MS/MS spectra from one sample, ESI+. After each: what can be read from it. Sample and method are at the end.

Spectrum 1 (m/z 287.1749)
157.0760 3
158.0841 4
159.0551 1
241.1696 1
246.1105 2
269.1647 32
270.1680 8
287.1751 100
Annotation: Tentative composition C17H23N2O2+. (p = 0.52). Retention 3.0 min.
Assigned peaks: 157.0760: C10H9N2+ (loss of C7H14O2); 158.0841: C10H10N2+•; 159.0551: C9H7N2O+ (loss of C8H16O); 269.1647: C17H21N2O+ (loss of H2O); 287.1751: C17H23N2O2+ (precursor)

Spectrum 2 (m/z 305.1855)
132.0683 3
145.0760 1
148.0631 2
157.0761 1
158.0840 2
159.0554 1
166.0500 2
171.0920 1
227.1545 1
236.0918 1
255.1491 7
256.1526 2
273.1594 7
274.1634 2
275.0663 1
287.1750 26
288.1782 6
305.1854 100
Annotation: Tentative composition C17H25N2O3+. This ion alone may not settle the call. (p = 0.60). Retention 3.0 min.
Assigned peaks: 157.0761: C10H9N2+ (loss of C7H16O3); 159.0554: C9H7N2O+ (loss of C8H18O2); 166.0500: C8H8NO3+ (loss of C9H17N); 255.1491: C16H19N2O+ (loss of CH6O2); 273.1594: C16H21N2O2+ (loss of CH4O); 287.1750: C17H23N2O2+ (loss of H2O); 305.1854: C17H25N2O3+ (precursor)

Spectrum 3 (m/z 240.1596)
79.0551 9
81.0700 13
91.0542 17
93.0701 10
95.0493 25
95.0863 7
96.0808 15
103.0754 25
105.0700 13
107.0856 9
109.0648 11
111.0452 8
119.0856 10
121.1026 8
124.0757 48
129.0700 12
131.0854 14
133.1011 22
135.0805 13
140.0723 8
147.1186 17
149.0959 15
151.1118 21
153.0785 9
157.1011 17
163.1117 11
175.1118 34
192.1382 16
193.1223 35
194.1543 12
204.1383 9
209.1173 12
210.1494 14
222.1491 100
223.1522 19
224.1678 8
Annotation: C13H22NO3+; most likely C13H21NO3 as [M+H]+. No structure assigned. (p = 0.84). Retention 3.0 min.
Assigned peaks: 79.0551: C6H7+ (loss of C7H15NO3); 81.0700: C6H9+ (loss of C7H13NO3); 91.0542: C7H7+ (loss of C6H15NO3); 93.0701: C7H9+ (loss of C6H13NO3); 95.0493: C6H7O+ (loss of C7H15NO2); 95.0863: C7H11+ (loss of C6H11NO3); 96.0808: C6H10N+ (loss of C7H12O3); 103.0754: C5H11O2+ (loss of C8H11NO); 105.0700: C8H9+ (loss of C5H13NO3); 107.0856: C8H11+ (loss of C5H11NO3); 109.0648: C7H9O+ (loss of C6H13NO2); 119.0856: C9H11+ (loss of C4H11NO3); 124.0757: C7H10NO+ (loss of C6H12O2); 129.0700: C10H9+ (loss of C3H13NO3); 131.0854: C10H11+ (loss of C3H11NO3); 133.1011: C10H13+ (loss of C3H9NO3); 135.0805: C9H11O+ (loss of C4H11NO2); 149.0959: C10H13O+ (loss of C3H9NO2); 151.1118: C10H15O+ (loss of C3H7NO2); 157.1011: C12H13+ (loss of CH9NO3); 163.1117: C11H15O+ (loss of C2H7NO2); 175.1118: C12H15O+ (loss of CH7NO2); 192.1382: C12H18NO+ (loss of CH4O2); 193.1223: C12H17O2+ (loss of CH5NO); 194.1543: C12H20NO+ (loss of CH2O2); 204.1383: C13H18NO+ (loss of 2 H2O); 209.1173: C12H17O3+ (loss of CH5N); 210.1494: C12H20NO2+ (loss of CH2O); 222.1491: C13H20NO2+ (loss of H2O)

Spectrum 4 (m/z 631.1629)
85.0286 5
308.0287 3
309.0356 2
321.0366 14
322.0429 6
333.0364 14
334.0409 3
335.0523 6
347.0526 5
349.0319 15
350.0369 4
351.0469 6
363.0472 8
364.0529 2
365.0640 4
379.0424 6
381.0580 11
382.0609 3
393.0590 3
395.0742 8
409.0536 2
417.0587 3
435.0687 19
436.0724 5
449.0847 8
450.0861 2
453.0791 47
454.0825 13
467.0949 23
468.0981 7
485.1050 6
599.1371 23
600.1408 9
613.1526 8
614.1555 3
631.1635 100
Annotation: C28H32NaO15+; most likely C28H32O15 as [M+Na]+. No structure assigned. (p = 0.98). Retention 3.0 min.
Assigned peaks: 85.0286: C4H5O2+; 309.0356: C15H10NaO6+; 321.0366: C16H10NaO6+; 333.0364: C17H10NaO6+; 335.0523: C17H12NaO6+; 347.0526: C18H12NaO6+; 349.0319: C17H10NaO7+; 351.0469: C17H12NaO7+; 363.0472: C18H12NaO7+; 379.0424: C18H12NaO8+; 381.0580: C18H14NaO8+; 393.0590: C19H14NaO8+; 409.0536: C19H14NaO9+; 435.0687: C21H16NaO9+ (loss of C7H16O6); 449.0847: C22H18NaO9+ (loss of C6H14O6); 453.0791: C21H18NaO10+ (loss of C7H14O5); 467.0949: C22H20NaO10+ (loss of C6H12O5); 485.1050: C22H22NaO11+ (loss of C6H10O4); 599.1371: C27H28NaO14+ (loss of CH4O); 613.1526: C28H30NaO14+ (loss of H2O); 631.1635: C28H32NaO15+ (precursor)

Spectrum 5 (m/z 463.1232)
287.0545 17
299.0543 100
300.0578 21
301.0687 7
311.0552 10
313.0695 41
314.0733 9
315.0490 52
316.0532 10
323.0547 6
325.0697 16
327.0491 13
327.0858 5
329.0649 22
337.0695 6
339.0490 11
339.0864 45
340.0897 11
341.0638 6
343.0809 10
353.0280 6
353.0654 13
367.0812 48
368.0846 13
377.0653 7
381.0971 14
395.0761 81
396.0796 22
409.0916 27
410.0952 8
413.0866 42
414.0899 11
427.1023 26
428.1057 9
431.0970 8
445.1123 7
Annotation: The ion is C22H23O11+. (p = 0.99). Retention 3.0 min.
Assigned peaks: 287.0545: C15H11O6+ (loss of C7H12O5); 299.0543: C16H11O6+ (loss of C6H12O5); 311.0552: C17H11O6+ (loss of C5H12O5); 313.0695: C17H13O6+ (loss of C5H10O5); 315.0490: C16H11O7+ (loss of C6H12O4); 325.0697: C18H13O6+ (loss of C4H10O5); 327.0491: C17H11O7+ (loss of C5H12O4); 327.0858: C18H15O6+ (loss of C4H8O5); 329.0649: C17H13O7+ (loss of C5H10O4); 337.0695: C19H13O6+ (loss of C3H10O5); 339.0864: C19H15O6+ (loss of C3H8O5); 341.0638: C18H13O7+ (loss of C4H10O4); 343.0809: C18H15O7+ (loss of C4H8O4); 353.0654: C19H13O7+ (loss of C3H10O4); 367.0812: C20H15O7+ (loss of C2H8O4); 377.0653: C21H13O7+ (loss of CH10O4); 381.0971: C21H17O7+ (loss of CH6O4); 395.0761: C21H15O8+ (loss of CH8O3); 409.0916: C22H17O8+ (loss of 3 H2O); 413.0866: C21H17O9+ (loss of CH6O2); 427.1023: C22H19O9+ (loss of 2 H2O); 431.0970: C21H19O10+ (loss of CH4O); 445.1123: C22H21O10+ (loss of H2O)

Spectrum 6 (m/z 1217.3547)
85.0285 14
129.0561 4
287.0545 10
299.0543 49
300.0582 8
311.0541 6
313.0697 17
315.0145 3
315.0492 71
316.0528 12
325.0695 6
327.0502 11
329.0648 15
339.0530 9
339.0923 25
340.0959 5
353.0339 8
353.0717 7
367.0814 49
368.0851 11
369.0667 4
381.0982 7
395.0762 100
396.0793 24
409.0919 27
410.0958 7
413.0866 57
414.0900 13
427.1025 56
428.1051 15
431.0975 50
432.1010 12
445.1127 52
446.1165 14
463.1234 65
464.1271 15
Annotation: The ion is C56H65O30+. (p = 0.96). Retention 3.0 min.
Assigned peaks: 85.0285: C4H5O2+; 287.0545: C15H11O6+; 299.0543: C16H11O6+; 311.0541: C17H11O6+; 313.0697: C17H13O6+; 315.0492: C16H11O7+; 325.0695: C18H13O6+; 327.0502: C17H11O7+; 329.0648: C17H13O7+; 339.0923: C12H19O11+; 353.0339: C11H13O13+; 353.0717: C12H17O12+; 367.0814: C20H15O7+; 381.0982: C21H17O7+; 395.0762: C21H15O8+; 409.0919: C22H17O8+; 413.0866: C21H17O9+; 427.1025: C22H19O9+; 431.0975: C21H19O10+; 445.1127: C22H21O10+; 463.1234: C22H23O11+

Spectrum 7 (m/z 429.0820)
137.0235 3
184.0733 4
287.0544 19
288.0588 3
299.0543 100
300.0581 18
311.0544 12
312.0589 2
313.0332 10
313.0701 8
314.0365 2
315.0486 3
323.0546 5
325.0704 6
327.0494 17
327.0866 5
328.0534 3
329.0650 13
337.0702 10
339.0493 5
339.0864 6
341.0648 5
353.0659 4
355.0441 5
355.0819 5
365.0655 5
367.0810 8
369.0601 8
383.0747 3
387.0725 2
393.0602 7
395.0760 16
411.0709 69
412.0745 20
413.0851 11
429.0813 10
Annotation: The ion is C21H17O10+. Class: Flavonoids. (p = 1.00). Retention 3.0 min.
Assigned peaks: 287.0544: C15H11O6+ (loss of C6H6O4); 299.0543: C16H11O6+ (loss of C5H6O4); 311.0544: C17H11O6+ (loss of C4H6O4); 313.0332: C16H9O7+ (loss of C5H8O3); 313.0701: C17H13O6+ (loss of C4H4O4); 323.0546: C18H11O6+ (loss of C3H6O4); 325.0704: C18H13O6+ (loss of C3H4O4); 327.0494: C17H11O7+ (loss of C4H6O3); 327.0866: C18H15O6+ (loss of C3H2O4); 329.0650: C17H13O7+ (loss of C4H4O3); 337.0702: C19H13O6+ (loss of C2H4O4); 339.0493: C18H11O7+ (loss of C3H6O3); 339.0864: C19H15O6+ (loss of C2H2O4); 341.0648: C18H13O7+ (loss of C3H4O3); 355.0441: C18H11O8+ (loss of C3H6O2); 355.0819: C19H15O7+ (loss of C2H2O3); 365.0655: C20H13O7+ (loss of CH2O2 + H2O); 367.0810: C20H15O7+ (loss of CH2O3); 369.0601: C19H13O8+ (loss of C2H4O2); 393.0602: C21H13O8+ (loss of 2 H2O); 411.0709: C21H15O9+ (loss of H2O); 429.0813: C21H17O10+ (precursor)

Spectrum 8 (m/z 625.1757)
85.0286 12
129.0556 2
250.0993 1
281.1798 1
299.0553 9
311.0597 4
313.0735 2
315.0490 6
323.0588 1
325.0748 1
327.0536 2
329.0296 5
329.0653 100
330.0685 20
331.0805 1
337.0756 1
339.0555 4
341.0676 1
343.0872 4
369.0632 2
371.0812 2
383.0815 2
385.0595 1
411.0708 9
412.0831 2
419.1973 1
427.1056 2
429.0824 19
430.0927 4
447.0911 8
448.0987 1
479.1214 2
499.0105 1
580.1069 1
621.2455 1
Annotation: The ion is C28H33O16+. (p = 1.00). Retention 3.1 min.
Assigned peaks: 85.0286: C4H5O2+; 299.0553: C16H11O6+; 311.0597: C10H15O11+; 315.0490: C16H11O7+; 329.0296: C16H9O8+; 329.0653: C17H13O7+; 339.0555: C11H15O12+; 429.0824: C21H17O10+ (loss of C7H16O6); 447.0911: C21H19O11+ (loss of C7H14O5)

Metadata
Species: Zea mays with Bacillus subtilis
Acquired on: Q-Exactive
Preparation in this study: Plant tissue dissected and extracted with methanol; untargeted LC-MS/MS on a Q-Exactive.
Material: corn plant tissue
Extract: methanol
Treatment: Bacillus subtilis inoculation
Study: Corn-Bacillus Interaction V
Repository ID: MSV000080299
